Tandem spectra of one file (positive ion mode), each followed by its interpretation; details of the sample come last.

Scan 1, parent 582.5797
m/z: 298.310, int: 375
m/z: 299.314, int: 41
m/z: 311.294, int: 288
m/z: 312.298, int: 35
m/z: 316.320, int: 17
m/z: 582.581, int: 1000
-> Composition C37H76NO3+; not identified further. Confidence 0.95. Observed at 24.9 min.
Peak assignments: 582.581 C37H76NO3+ (precursor) | 316.320 C19H42NO2+ | 311.294 C20H39O2+ | 298.310 C19H40NO+

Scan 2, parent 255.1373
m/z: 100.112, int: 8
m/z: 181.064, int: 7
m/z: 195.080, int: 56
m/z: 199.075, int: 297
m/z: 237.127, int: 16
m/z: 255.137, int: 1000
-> Best ion formula, uncertain: C17H19O2+. Confidence 0.86. Observed at 22.1 min.
Peak assignments: 255.137 C17H19O2+ (precursor) | 237.127 C17H17O+ (H2O lost) | 199.075 C13H11O2+ (C4H8 lost) | 195.080 C14H11O+ (C3H8O lost)

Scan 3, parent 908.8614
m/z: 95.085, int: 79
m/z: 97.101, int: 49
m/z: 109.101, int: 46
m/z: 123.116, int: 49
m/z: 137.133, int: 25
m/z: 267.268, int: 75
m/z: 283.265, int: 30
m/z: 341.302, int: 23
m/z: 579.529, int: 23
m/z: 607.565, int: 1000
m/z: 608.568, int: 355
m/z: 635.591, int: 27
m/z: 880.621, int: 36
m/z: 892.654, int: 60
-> Lipid: TG 54:0 (C57H110O6, [M+NH4]+). Sum composition; the individual chains are not resolved. Observed at 29.8 min.
Peak assignments: 607.565 C39H75O4+ | 267.268 C18H35O+ | 123.116 C9H15+ | 109.101 C8H13+ | 97.101 C7H13+ | 95.085 C7H11+

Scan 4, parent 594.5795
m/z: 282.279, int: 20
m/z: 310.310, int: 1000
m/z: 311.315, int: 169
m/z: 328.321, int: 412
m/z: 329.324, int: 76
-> C38H76NO3+; most likely C38H75NO3 as [M+H]+. No structure assigned. Likely class: Fatty Acyls. Confidence 0.99. Observed at 24.3 min.
Chance of each structure for C38H75NO3 [M+H]+: 2-(octadecanoylamino)ethyl octadecanoate, CCCCCCCCCCCCCCCCCC(=O)NCCOC(=O)CCCCCCCCCCCCCCCCC (18%) | N-(2-hydroxyethyl)-N-octadecanoyloctadecanamide, CCCCCCCCCCCCCCCCCC(=O)N(CCO)C(=O)CCCCCCCCCCCCCCCCC (3%) | other (79%)
Peak assignments: 328.321 C20H42NO2+ | 310.310 C20H40NO+

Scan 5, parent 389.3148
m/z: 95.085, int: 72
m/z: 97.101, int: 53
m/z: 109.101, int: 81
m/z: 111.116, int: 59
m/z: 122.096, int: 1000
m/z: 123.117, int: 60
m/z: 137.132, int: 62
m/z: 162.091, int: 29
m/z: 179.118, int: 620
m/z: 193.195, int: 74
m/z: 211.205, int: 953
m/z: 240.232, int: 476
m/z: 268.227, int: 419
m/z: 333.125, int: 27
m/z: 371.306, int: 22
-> C24H41N2O2+; most likely C24H40N2O2 as [M+H]+. No structure assigned. Likely class: Carboxylic acids and derivatives. Confidence 0.97. Observed at 8.7 min.
Peak assignments: 268.227 C16H30NO2+ (C8H11N lost) | 240.232 C15H30NO+ (C9H11NO lost) | 211.205 C14H27O+ (C10H14N2O lost) | 193.195 C14H25+ (C10H16N2O2 lost) | 179.118 C10H15N2O+ | 137.132 C10H17+ | 123.117 C9H15+ | 122.096 C8H12N+ | 111.116 C8H15+ | 109.101 C8H13+ | 97.101 C7H13+ | 95.085 C7H11+

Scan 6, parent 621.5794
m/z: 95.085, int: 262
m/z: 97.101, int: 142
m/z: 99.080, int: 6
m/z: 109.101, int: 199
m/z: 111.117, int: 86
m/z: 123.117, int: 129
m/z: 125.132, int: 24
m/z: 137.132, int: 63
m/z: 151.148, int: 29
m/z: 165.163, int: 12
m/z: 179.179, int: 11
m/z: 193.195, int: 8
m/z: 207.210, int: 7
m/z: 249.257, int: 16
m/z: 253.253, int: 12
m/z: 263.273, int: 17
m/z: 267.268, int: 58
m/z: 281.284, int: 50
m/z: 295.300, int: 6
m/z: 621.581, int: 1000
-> Best ion formula, uncertain: C40H77O4+. Observed at 25.4 min.
Peak assignments: 621.581 C40H77O4+ (precursor) | 281.284 C19H37O+ | 267.268 C18H35O+ | 263.273 C19H35+ | 253.253 C17H33O+ | 249.257 C18H33+ | 179.179 C13H23+ | 165.163 C12H21+ | 151.148 C11H19+ | 137.132 C10H17+ | 125.132 C9H17+ | 123.117 C9H15+ | 111.117 C8H15+ | 109.101 C8H13+ | 97.101 C7H13+ | 95.085 C7H11+

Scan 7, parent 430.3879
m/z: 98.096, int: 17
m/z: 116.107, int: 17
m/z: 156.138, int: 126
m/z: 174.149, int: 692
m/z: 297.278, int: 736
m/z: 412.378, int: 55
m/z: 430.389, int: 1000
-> C25H52NO4+; most likely C25H51NO4 as [M+H]+. No structure assigned. Likely class: Fatty Acyls. Confidence 0.98. Observed at 12.4 min.
Chance of each structure for C25H51NO4 [M+H]+: CCCCCCCCCCCCCCCC(=O)OC(C)CN(CC(C)O)CC(C)O (in silico) (17%) | other (83%)
Peak assignments: 430.389 C25H52NO4+ (precursor) | 412.378 C25H50NO3+ (H2O lost) | 297.278 C19H37O2+ (C6H15NO2 lost) | 174.149 C9H20NO2+ | 156.138 C9H18NO+

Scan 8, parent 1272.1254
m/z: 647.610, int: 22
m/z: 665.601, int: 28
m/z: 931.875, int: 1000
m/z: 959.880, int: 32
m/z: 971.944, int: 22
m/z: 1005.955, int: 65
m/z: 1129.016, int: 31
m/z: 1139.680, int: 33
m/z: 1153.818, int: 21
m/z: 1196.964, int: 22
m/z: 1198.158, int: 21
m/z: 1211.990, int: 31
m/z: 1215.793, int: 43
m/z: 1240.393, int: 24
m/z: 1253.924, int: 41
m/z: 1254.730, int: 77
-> Best ion formula, uncertain: C78H152NaO10+. Observed at 25.0 min.
Peak assignments: 1005.955 C66H126NaO4+ | 931.875 C60H115O6+

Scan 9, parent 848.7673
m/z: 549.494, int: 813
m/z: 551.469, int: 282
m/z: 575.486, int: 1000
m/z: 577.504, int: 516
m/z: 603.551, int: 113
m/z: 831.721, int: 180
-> Composition C53H102NO6+; not identified further. Likely class: Glycerolipids. Confidence 0.99. Observed at 27.6 min.
Peak assignments: 603.551 C36H75O6+ | 551.469 C34H63O5+

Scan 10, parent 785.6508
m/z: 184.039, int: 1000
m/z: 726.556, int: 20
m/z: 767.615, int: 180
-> Composition C45H90N2O6P+; not identified further. Confidence 0.95. Observed at 22.3 min.
Peak assignments: 184.039 C11H6NO2+

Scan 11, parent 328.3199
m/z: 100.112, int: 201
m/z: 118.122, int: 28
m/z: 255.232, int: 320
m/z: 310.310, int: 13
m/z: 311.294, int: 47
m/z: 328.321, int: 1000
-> C20H42NO2+; most likely C20H41NO2 as [M+H]+. No structure assigned. Likely class: Fatty Acyls. Confidence 0.99. Observed at 11.0 min.
Chance of each structure for C20H41NO2 [M+H]+: 2-(diethylamino)ethyl tetradecanoate, CCCCCCCCCCCCCC(=O)OCCN(CC)CC (48%) | other (52%)
Peak assignments: 328.321 C20H42NO2+ (precursor) | 311.294 C20H39O2+ (NH3 lost) | 310.310 C20H40NO+ (H2O lost) | 255.232 C16H31O2+ (C4H11N lost) | 118.122 C6H16NO+ | 100.112 C6H14N+

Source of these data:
Mass spectrometer: LTQ Velos ETD
Sample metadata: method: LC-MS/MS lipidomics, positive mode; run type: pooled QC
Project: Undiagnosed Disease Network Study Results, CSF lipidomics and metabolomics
